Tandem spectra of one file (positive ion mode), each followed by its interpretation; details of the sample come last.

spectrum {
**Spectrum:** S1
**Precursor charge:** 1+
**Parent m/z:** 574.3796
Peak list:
103.076 = 100 C5H11O2+;
87.045 = 52 C4H7O2+;
147.101 = 32 C7H15O3+;
89.060 = 30 C4H9O2+;
129.091 = 30 C7H13O2+;
85.065 = 27 C5H9O+;
574.379 = 17 C26H56NO12+ (precursor);
133.086 = 16 C6H13O3+;
173.117 = 13 C9H17O3+;
117.091 = 11 C6H13O2+;
104.079 = 6;
177.112 = 4 C8H17O4+
}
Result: Ion C26H56NO12+, likely [M+NH4]+ of C26H52O12; structure open. Class: Organooxygen compounds. tR 214 s.
Chance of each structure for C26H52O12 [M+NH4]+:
  C=CCOCCOCCOCCOCCOCCOCCOCCOCCOCCOCCOCCOC (0.50)
  COCCOCCOCCOCCOCCOCCOCCOCCOCCOCCOC1CCCCO1 (0.06)
  COCCOCCOCCOCCOCCOCCOCCOCCOCCOCCC(=O)OC(C)(C)C (0.05)
  something else (0.39)

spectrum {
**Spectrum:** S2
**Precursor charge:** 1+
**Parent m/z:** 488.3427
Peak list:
103.076 = 100 C5H11O2+;
89.060 = 71 C4H9O2+;
131.107 = 41 C7H15O2+;
147.101 = 37 C7H15O3+;
87.081 = 27 C5H11O+;
488.342 = 20 C22H50NO10+ (precursor);
175.133 = 16 C9H19O3+;
133.086 = 14 C6H13O3+;
117.091 = 11 C6H13O2+;
104.079 = 7;
177.112 = 5 C8H17O4+;
132.110 = 4;
90.063 = 4;
148.105 = 3
}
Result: Ion C22H50NO10+, likely [M+NH4]+ of C22H46O10; structure open. Class: Organooxygen compounds. tR 214 s.
Chance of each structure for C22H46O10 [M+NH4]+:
  CCCOCCOCCOCCOCCOCCOCCOCCOCCOCCOC (0.49)
  COCCOCCOCCOCCOCCOCCOCCOCCOCCOC(C)C (0.14)
  something else (0.37)

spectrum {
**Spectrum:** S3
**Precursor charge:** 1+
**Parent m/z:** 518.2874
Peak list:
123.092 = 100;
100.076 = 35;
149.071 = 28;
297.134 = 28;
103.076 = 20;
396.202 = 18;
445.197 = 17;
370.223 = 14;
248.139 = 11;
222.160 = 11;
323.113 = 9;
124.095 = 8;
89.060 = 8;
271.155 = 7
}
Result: Unknown. tR 215 s.

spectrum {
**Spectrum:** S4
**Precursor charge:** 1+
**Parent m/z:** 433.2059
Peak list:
155.070 = 100;
433.206 = 31 C20H33O10+ (precursor);
173.081 = 21;
111.044 = 17 C6H7O2+;
217.107 = 16 C10H17O5+;
362.122 = 11;
156.073 = 10;
389.180 = 8 C18H29O9+ loss of C2H4O;
83.050 = 8 C5H7O+;
129.055 = 6 C6H9O3+;
127.075 = 4 C7H11O2+
}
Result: The ion is C20H33O10+. Class: Carboxylic acids and derivatives. May be an in-source fragment. tR 216 s.

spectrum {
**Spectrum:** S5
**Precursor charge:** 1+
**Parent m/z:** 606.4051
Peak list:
103.076 = 100 C5H11O2+;
147.101 = 47 C7H15O3+;
219.076 = 13;
89.060 = 10 C4H9O2+;
133.086 = 7 C6H13O3+;
104.079 = 6;
148.105 = 4;
191.128 = 3
}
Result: Ion C27H60NO13+, likely [M+NH4]+ of C27H56O13; structure open. Class: Organooxygen compounds. tR 216 s.
Chance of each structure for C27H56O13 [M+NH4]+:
  CCOCCOCCOCCOCCOCCOCCOCCOCCOCCOCCOCCOCCOC (0.30)
  something else (0.70)

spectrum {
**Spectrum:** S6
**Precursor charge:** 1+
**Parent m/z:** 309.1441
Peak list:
251.102 = 100 C12H15N2O4+ loss of C3H6O;
193.061 = 70 C9H9N2O3+ loss of C6H12O2;
175.050 = 45 C9H7N2O2+ loss of C6H14O3;
252.106 = 17;
121.076 = 14 C7H9N2+ loss of C8H12O5;
149.071 = 14 C8H9N2O+ loss of C7H12O4;
207.113 = 12 C11H15N2O2+ loss of C4H6O3;
163.123 = 11 C10H15N2+ loss of C5H6O5;
147.055 = 11 C8H7N2O+ loss of C7H14O4;
189.102 = 10 C11H13N2O+ loss of C4H8O4;
194.064 = 8;
187.086 = 6 C11H11N2O+ loss of C4H10O4;
233.092 = 6 C12H13N2O3+ loss of C3H8O2;
176.054 = 5
}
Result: Ion C15H21N2O5+, likely [M+H]+ of C15H20N2O5; structure open. tR 217 s.

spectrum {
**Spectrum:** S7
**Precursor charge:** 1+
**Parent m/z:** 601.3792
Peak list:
103.076 = 100 C5H11O2+;
87.045 = 53 C4H7O2+;
89.060 = 31 C4H9O2+;
85.065 = 26 C5H9O+;
129.091 = 25 C7H13O2+;
147.101 = 24 C7H15O3+;
133.086 = 16 C6H13O3+;
117.091 = 12 C6H13O2+;
173.117 = 7 C9H17O3+;
104.079 = 6;
177.112 = 3
}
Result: The ion is C28H57O13+. tR 218 s.

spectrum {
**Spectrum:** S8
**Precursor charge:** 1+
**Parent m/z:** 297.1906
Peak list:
103.076 = 100 C5H11O2+ loss of C8H18O5;
89.060 = 82 C4H9O2+;
133.086 = 37 C6H13O3+ loss of C7H16O4;
147.101 = 16 C7H15O3+ loss of C6H14O4;
149.071 = 12;
123.092 = 7;
104.079 = 7;
177.112 = 5 C8H17O4+ loss of C5H12O3;
90.063 = 4;
297.191 = 4 C13H29O7+ (precursor)
}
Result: Ion C13H29O7+, likely [M+H]+ of C13H28O7; structure open. Class: Organooxygen compounds. tR 218 s.
Chance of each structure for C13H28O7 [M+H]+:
  hexaethylene glycol monomethyl ether, COCCOCCOCCOCCOCCOCCO (0.56)
  something else (0.44)

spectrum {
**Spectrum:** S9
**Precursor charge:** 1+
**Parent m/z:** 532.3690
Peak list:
103.076 = 100 C5H11O2+;
89.060 = 64 C4H9O2+;
131.107 = 41 C7H15O2+;
147.101 = 35 C7H15O3+;
87.081 = 26 C5H11O+;
532.369 = 21 C24H54NO11+ (precursor);
175.133 = 16 C9H19O3+;
133.086 = 14 C6H13O3+;
117.091 = 11 C6H13O2+;
177.112 = 6 C8H17O4+;
104.079 = 5;
132.110 = 4;
87.045 = 4;
148.105 = 3
}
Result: Ion C24H54NO11+, likely [M+NH4]+ of C24H50O11; structure open. Class: Organooxygen compounds. tR 218 s.
Chance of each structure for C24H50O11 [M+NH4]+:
  CCCOCCOCCOCCOCCOCCOCCOCCOCCOCCOCCOC (0.30)
  COCCOCCOCCOCCOCCOCCOCCOCCOCCOCCOC(C)C (0.27)
  something else (0.43)

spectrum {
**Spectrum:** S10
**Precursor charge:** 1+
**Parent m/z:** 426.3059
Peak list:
103.076 = 100 C5H11O2+;
426.306 = 82 C20H44NO8+ (precursor);
147.101 = 41 C7H15O3+;
89.060 = 6 C4H9O2+;
104.080 = 5;
87.045 = 3;
148.106 = 3;
117.093 = 3
}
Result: The ion is C20H44NO8+. tR 220 s.

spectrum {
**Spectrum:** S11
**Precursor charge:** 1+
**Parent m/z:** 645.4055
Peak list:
103.076 = 100 C5H11O2+;
87.045 = 55 C4H7O2+;
89.060 = 32 C4H9O2+;
85.065 = 26 C5H9O+;
129.091 = 24 C7H13O2+;
147.101 = 23 C7H15O3+;
133.086 = 16 C6H13O3+;
117.091 = 12 C6H13O2+;
173.117 = 8 C9H17O3+;
104.079 = 6
}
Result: The ion is C30H61O14+. Class: Organooxygen compounds. tR 221 s.

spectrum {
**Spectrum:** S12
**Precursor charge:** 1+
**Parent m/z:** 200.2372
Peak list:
200.237 = 100 C13H30N+ (precursor);
116.144 = 11 C7H18N+ loss of C6H12;
109.065 = 1;
91.055 = 1;
114.092 = 1;
85.102 = 1 C6H13+ loss of C7H17N;
117.147 = 1;
155.016 = 1
}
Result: The ion is C13H30N+. Class: Organonitrogen compounds. tR 223 s.

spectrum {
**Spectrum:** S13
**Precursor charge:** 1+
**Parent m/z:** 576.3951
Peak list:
103.076 = 100 C5H11O2+;
89.060 = 73 C4H9O2+;
131.107 = 42 C7H15O2+;
147.101 = 35 C7H15O3+;
87.081 = 26 C5H11O+;
576.395 = 18 C26H58NO12+ (precursor);
175.133 = 16 C9H19O3+;
133.086 = 15 C6H13O3+;
117.091 = 12 C6H13O2+;
149.071 = 9;
177.112 = 6 C8H17O4+;
104.079 = 6;
87.044 = 4 C4H7O2+;
148.105 = 3
}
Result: Ion C26H58NO12+, likely [M+NH4]+ of C26H54O12; structure open. Class: Organooxygen compounds. tR 223 s.
Chance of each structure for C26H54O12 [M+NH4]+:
  COCCOCCOCCOCCOCCOCCOCCOCCOCCOCCOCCOC(C)C (0.07)
  CCCOCCOCCOCCOCCOCCOCCOCCOCCOCCOCCOCCOC (0.07)
  something else (0.86)

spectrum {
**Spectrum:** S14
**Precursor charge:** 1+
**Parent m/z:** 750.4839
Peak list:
103.076 = 100 C5H11O2+;
87.045 = 60 C4H7O2+;
89.060 = 32 C4H9O2+;
147.101 = 32 C7H15O3+;
129.091 = 28 C7H13O2+;
85.065 = 26 C5H9O+;
133.086 = 18 C6H13O3+;
117.091 = 15 C6H13O2+;
173.117 = 12 C9H17O3+;
750.484 = 12 C34H72NO16+ (precursor);
104.079 = 6;
177.112 = 5 C8H17O4+;
88.048 = 3
}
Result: Ion C34H72NO16+, likely [M+NH4]+ of C34H68O16; structure open. Class: Organooxygen compounds. tR 226 s.
Chance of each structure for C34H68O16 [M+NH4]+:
  C=CCOCCOCCOCCOCCOCCOCCOCCOCCOCCOCCOCCOCCOCCOCCOCCOC (0.44)
  C=C(C)OCCOCCOCCOCCOCCOCCOCCOCCOCCOCCOCCOCCOCCOCCOCCOC (in silico) (0.03)
  C=COCCCOCCOCCOCCOCCOCCOCCOCCOCCOCCOCCOCCOCCOCCOCCOC (0.03)
  COCCOCCOCCOCCOCCOCCOCCOCCOCCOCCOCCOCCOCCOCCOC1CCCCO1 (in silico) (0.03)
  something else (0.47)

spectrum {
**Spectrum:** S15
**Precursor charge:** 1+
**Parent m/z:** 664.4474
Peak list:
103.076 = 100 C5H11O2+;
89.060 = 76 C4H9O2+;
131.107 = 38 C7H15O2+;
147.101 = 34 C7H15O3+;
87.081 = 27 C5H11O+;
664.447 = 16 C30H66NO14+ (precursor);
117.091 = 15 C6H13O2+;
175.133 = 15 C9H19O3+;
133.086 = 15 C6H13O3+;
155.070 = 8;
128.071 = 8;
87.045 = 6 C4H7O2+;
104.079 = 6;
177.112 = 4 C8H17O4+
}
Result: Ion C30H66NO14+, likely [M+NH4]+ of C30H62O14; structure open. tR 228 s.

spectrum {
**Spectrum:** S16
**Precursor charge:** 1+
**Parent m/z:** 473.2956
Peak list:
103.076 = 100 C5H11O2+;
89.060 = 95 C4H9O2+;
133.086 = 52 C6H13O3+;
147.101 = 26 C7H15O3+;
177.112 = 10 C8H17O4+;
87.045 = 9 C4H7O2+;
104.079 = 7;
90.063 = 5;
149.071 = 5;
134.089 = 4;
117.091 = 3 C6H13O2+
}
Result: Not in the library, but it fragments like undecaethylene glycol (OCCOCCOCCOCCOCCOCCOCCOCCOCCOCCOCCO) offset by -30.0106 = -CH2O. Ion C21H45O11+, neutral C21H44O11. The link is tentative. tR 229 s.

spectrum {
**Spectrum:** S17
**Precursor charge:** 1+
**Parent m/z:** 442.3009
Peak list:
103.076 = 100 C5H11O2+;
147.101 = 27 C7H15O3+;
89.060 = 9 C4H9O2+;
442.301 = 8 C20H44NO9+ (precursor);
104.079 = 6;
133.086 = 5 C6H13O3+;
117.091 = 4 C6H13O2+;
87.045 = 4
}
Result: Ion C20H44NO9+, likely [M+NH4]+ of C20H40O9; structure open. Class: Organooxygen compounds. tR 230 s.
Chance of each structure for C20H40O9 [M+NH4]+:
  C=CCOCCOCCOCCOCCOCCOCCOCCOCCOC (0.44)
  COCCOCCOCCOCCOCCOCCOCCC(=O)OC(C)(C)C (0.04)
  C=C(C)OCCOCCOCCOCCOCCOCCOCCOCCOC (in silico) (0.03)
  something else (0.49)

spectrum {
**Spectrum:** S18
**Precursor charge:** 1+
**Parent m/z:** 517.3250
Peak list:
103.076 = 100 C5H11O2+;
89.060 = 100 C4H9O2+;
133.086 = 52 C6H13O3+;
123.092 = 32;
147.101 = 26 C7H15O3+;
158.117 = 12;
100.076 = 12;
87.045 = 11 C4H7O2+;
114.092 = 10;
177.112 = 9 C8H17O4+;
149.071 = 8;
297.134 = 6;
104.079 = 6;
445.198 = 6
}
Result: Ion C23H49O12+, likely [M+H]+ of C23H48O12; structure open. Class: Organooxygen compounds. tR 232 s.
Chance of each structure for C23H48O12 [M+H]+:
  COCCOCCOCCOCCOCCOCCOCCOCCOCCOCCOCCO (0.30)
  something else (0.70)

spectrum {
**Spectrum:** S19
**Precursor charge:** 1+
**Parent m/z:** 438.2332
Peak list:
187.096 = 100 C9H15O4+;
155.070 = 70;
217.107 = 37 C10H17O5+;
173.081 = 30;
111.044 = 26 C6H7O2+;
403.196 = 16 C19H31O9+ loss of H2O + NH3;
129.055 = 12 C6H9O3+;
261.133 = 12 C12H21O6+ loss of C7H15NO4;
188.100 = 11;
114.092 = 10;
161.081 = 10 C7H13O4+;
149.071 = 9;
193.097 = 8;
158.117 = 8 C8H16NO2+
}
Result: Ion C19H36NO10+, likely [M+NH4]+ of C19H32O10; structure open. Class: Carboxylic acids and derivatives. tR 233 s.

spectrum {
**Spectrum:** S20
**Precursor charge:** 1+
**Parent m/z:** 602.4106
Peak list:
103.076 = 100 C5H11O2+;
602.410 = 68 C28H60NO12+ (precursor);
147.101 = 30 C7H15O3+;
89.060 = 20 C4H9O2+;
133.086 = 11 C6H13O3+;
117.091 = 9 C6H13O2+;
87.045 = 6 C4H7O2+;
559.262 = 6;
104.079 = 5;
155.070 = 3
}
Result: Ion C28H60NO12+, likely [M+NH4]+ of C28H56O12; structure open. tR 234 s.

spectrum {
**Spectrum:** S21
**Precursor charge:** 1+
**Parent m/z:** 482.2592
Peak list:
155.070 = 100;
217.107 = 99 C10H17O5+;
187.096 = 96 C9H15O4+;
111.044 = 69 C6H7O2+;
173.081 = 48;
143.070 = 38 C7H11O3+;
161.081 = 27 C7H13O4+;
115.075 = 25 C6H11O2+;
249.133 = 25 C11H21O6+;
261.133 = 22 C12H21O6+;
129.055 = 16 C6H9O3+;
218.110 = 14;
433.206 = 14 C20H33O10+ loss of CH7NO;
188.100 = 12
}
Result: Ion C21H40NO11+, likely [M+NH4]+ of C21H36O11; structure open. tR 235 s.

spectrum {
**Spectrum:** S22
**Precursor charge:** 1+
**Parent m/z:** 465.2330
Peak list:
155.070 = 100;
187.096 = 76 C9H15O4+;
111.044 = 72 C6H7O2+;
217.107 = 66 C10H17O5+;
173.081 = 41;
143.070 = 33 C7H11O3+;
115.076 = 27 C6H11O2+;
161.081 = 19 C7H13O4+;
129.055 = 15 C6H9O3+;
261.133 = 13 C12H21O6+;
83.050 = 12 C5H7O+;
156.074 = 10;
188.100 = 9;
218.110 = 8
}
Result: Ion C21H37O11+, likely [M+H]+ of C21H36O11; structure open. Class: Carboxylic acids and derivatives. tR 236 s.

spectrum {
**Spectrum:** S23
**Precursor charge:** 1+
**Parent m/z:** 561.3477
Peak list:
89.060 = 100 C4H9O2+;
103.076 = 98 C5H11O2+;
133.086 = 52 C6H13O3+;
147.101 = 25 C7H15O3+;
87.045 = 13 C4H7O2+;
219.076 = 13;
177.112 = 11 C8H17O4+;
123.092 = 10;
107.071 = 7 C4H11O3+;
167.118 = 6;
149.071 = 6;
104.079 = 6;
117.091 = 5 C6H13O2+;
90.064 = 4
}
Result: Ion C25H53O13+, likely [M+H]+ of C25H52O13; structure open. Class: Organooxygen compounds. tR 236 s.
Chance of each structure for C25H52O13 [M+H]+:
  COCCOCCOCCOCCOCCOCCOCCOCCOCCOCCOCCOCCO (0.52)
  something else (0.48)

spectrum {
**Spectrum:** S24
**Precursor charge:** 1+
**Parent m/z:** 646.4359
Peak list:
103.076 = 100 C5H11O2+;
646.436 = 66 C30H64NO13+ (precursor);
155.070 = 40;
149.071 = 39;
219.076 = 34;
147.101 = 31 C7H15O3+;
89.060 = 30 C4H9O2+;
217.107 = 29 C10H17O5+;
193.097 = 23;
173.081 = 17;
259.107 = 16;
366.173 = 15;
220.079 = 15;
111.044 = 13 C6H7O2+
}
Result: The ion is C30H64NO13+. tR 236 s.

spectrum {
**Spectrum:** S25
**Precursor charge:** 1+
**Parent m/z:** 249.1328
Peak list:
111.044 = 100 C6H7O2+ loss of C5H14O4;
115.076 = 76 C6H11O2+ loss of C5H10O4;
129.055 = 56 C6H9O3+ loss of C5H12O3;
161.081 = 50 C7H13O4+ loss of C4H8O2;
155.070 = 45;
187.097 = 43 C9H15O4+ loss of C2H6O2;
217.107 = 42 C10H17O5+ loss of CH4O;
143.070 = 39 C7H11O3+ loss of C4H10O3;
173.081 = 34;
193.061 = 18;
83.050 = 18 C5H7O+ loss of C6H14O5;
175.050 = 12;
97.065 = 11 C6H9O+ loss of C5H12O5;
123.092 = 10
}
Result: The ion is C11H21O6+. tR 237 s.

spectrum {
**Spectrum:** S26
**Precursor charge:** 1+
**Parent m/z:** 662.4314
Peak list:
103.076 = 100 C5H11O2+;
89.060 = 26 C4H9O2+;
147.101 = 23 C7H15O3+;
133.086 = 11 C6H13O3+;
87.045 = 10 C4H7O2+;
662.431 = 9 C30H64NO14+ (precursor);
117.091 = 8 C6H13O2+;
104.079 = 6
}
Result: Ion C30H64NO14+, likely [M+NH4]+ of C30H60O14; structure open. Class: Organooxygen compounds. tR 239 s.
Chance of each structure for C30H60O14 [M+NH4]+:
  C=CCOCCOCCOCCOCCOCCOCCOCCOCCOCCOCCOCCOCCOCCOC (0.30)
  COCCOCCOCCOCCOCCOCCOCCOCCOCCOCCOCCOCCOC1CCCCO1 (0.11)
  COCCOCCOCCOCCOCCOCCOCCOCCOCCOCCOCCOCCC(=O)OC(C)(C)C (0.05)
  C=COCCCOCCOCCOCCOCCOCCOCCOCCOCCOCCOCCOCCOCCOC (0.04)
  something else (0.50)

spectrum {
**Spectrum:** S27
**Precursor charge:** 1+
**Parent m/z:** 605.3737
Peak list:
89.060 = 100 C4H9O2+;
103.076 = 98 C5H11O2+;
133.086 = 56 C6H13O3+;
147.101 = 29 C7H15O3+;
87.045 = 15 C4H7O2+;
177.112 = 11 C8H17O4+;
104.079 = 6;
117.091 = 5 C6H13O2+;
123.092 = 5;
90.063 = 5;
131.070 = 4;
134.089 = 4;
167.118 = 4
}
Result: The ion is C27H57O14+. Class: Organooxygen compounds. tR 239 s.

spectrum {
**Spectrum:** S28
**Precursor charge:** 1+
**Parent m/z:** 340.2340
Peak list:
103.076 = 100 C5H11O2+;
89.060 = 67 C4H9O2+;
133.086 = 37 C6H13O3+;
147.101 = 23 C7H15O3+ loss of C8H19NO4;
149.071 = 8;
177.112 = 6 C8H17O4+ loss of C7H17NO3;
87.045 = 5 C4H7O2+;
104.079 = 5;
233.069 = 4;
155.070 = 3
}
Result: The ion is C15H34NO7+. Class: Organooxygen compounds. tR 240 s.
Chance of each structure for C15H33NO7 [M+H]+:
  COCCOCCOCCOCCOCCOCCOCCN (0.11)
  something else (0.89)

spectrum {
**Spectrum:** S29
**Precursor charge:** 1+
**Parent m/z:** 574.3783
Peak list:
103.076 = 100 C5H11O2+;
147.101 = 25 C7H15O3+;
89.060 = 20 C4H9O2+;
207.113 = 12;
133.086 = 11 C6H13O3+;
117.091 = 10 C6H13O2+;
87.044 = 9 C4H7O2+;
302.045 = 9;
574.380 = 9 C26H56NO12+ (precursor);
149.071 = 7;
251.102 = 7;
155.070 = 5;
193.061 = 5;
104.080 = 5
}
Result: Ion C26H56NO12+, likely [M+NH4]+ of C26H52O12; structure open. Class: Organooxygen compounds. tR 240 s.
Chance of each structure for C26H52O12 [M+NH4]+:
  C=CCOCCOCCOCCOCCOCCOCCOCCOCCOCCOCCOCCOC (0.50)
  COCCOCCOCCOCCOCCOCCOCCOCCOCCOCCOC1CCCCO1 (0.06)
  COCCOCCOCCOCCOCCOCCOCCOCCOCCOCCC(=O)OC(C)(C)C (0.05)
  something else (0.39)

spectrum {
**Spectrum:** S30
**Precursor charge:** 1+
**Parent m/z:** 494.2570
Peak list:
155.070 = 100;
433.206 = 38 C20H33O10+ loss of C2H7NO;
477.232 = 32 C22H37O11+ loss of NH3;
173.081 = 27;
217.107 = 24 C10H17O5+;
389.180 = 14 C18H29O9+ loss of C4H11NO2;
434.210 = 12;
111.044 = 12 C6H7O2+;
156.073 = 11;
478.236 = 10;
261.133 = 5 C12H21O6+;
83.050 = 4 C5H7O+;
129.055 = 4;
390.183 = 3
}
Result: Ion C22H40NO11+, likely [M+NH4]+ of C22H36O11; structure open. Class: Carboxylic acids and derivatives. tR 246 s.

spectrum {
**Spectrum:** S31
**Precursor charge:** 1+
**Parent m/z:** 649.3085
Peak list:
155.070 = 100;
217.107 = 29 C10H17O5+;
103.076 = 24 C5H11O2+;
173.081 = 24;
111.044 = 15 C6H7O2+;
89.060 = 15 C4H9O2+;
649.305 = 13 C30H49O15+ (precursor);
133.086 = 11 C6H13O3+;
147.101 = 10 C7H15O3+;
156.073 = 9;
83.050 = 7 C5H7O+;
127.075 = 5 C7H11O2+;
129.055 = 5 C6H9O3+;
193.097 = 4
}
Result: The ion is C30H49O15+. This ion alone may not settle the call. tR 249 s.

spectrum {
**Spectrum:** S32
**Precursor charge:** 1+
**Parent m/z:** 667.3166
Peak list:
155.070 = 100;
217.107 = 59 C10H17O5+;
173.081 = 53;
433.206 = 30 C20H33O10+;
111.044 = 21 C6H7O2+;
389.180 = 11 C18H29O9+;
156.073 = 10;
261.133 = 10 C12H21O6+;
649.306 = 8 C30H49O15+ loss of H2O;
218.110 = 8;
434.210 = 7;
83.050 = 6 C5H7O+;
174.084 = 5;
129.055 = 4
}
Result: Ion C30H51O16+, likely [M+H]+ of C30H50O16; structure open. Class: Carboxylic acids and derivatives. tR 249 s.

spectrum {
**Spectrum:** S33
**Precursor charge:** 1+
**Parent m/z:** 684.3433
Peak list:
155.070 = 100;
217.107 = 55 C10H17O5+;
173.081 = 53;
433.206 = 32 C20H33O10+;
111.044 = 23 C6H7O2+;
158.117 = 19 C8H16NO2+;
114.091 = 11;
389.180 = 11 C18H29O9+;
649.305 = 10 C30H49O15+ loss of H2O + NH3;
156.073 = 9;
261.133 = 9 C12H21O6+;
434.210 = 9;
218.110 = 6;
83.050 = 5 C5H7O+
}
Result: Ion C30H54NO16+, likely [M+NH4]+ of C30H50O16; structure open. Class: Carboxylic acids and derivatives. tR 249 s.

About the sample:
Organism or sample type: Homo sapiens
MS platform: Q Exactive
Preparation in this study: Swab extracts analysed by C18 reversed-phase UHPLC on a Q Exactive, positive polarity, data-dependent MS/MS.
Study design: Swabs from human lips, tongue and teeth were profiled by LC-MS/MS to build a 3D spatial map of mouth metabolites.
Material: mouth swab
Method: C18 RP-UHPLC, Q Exactive, positive mode
Dataset: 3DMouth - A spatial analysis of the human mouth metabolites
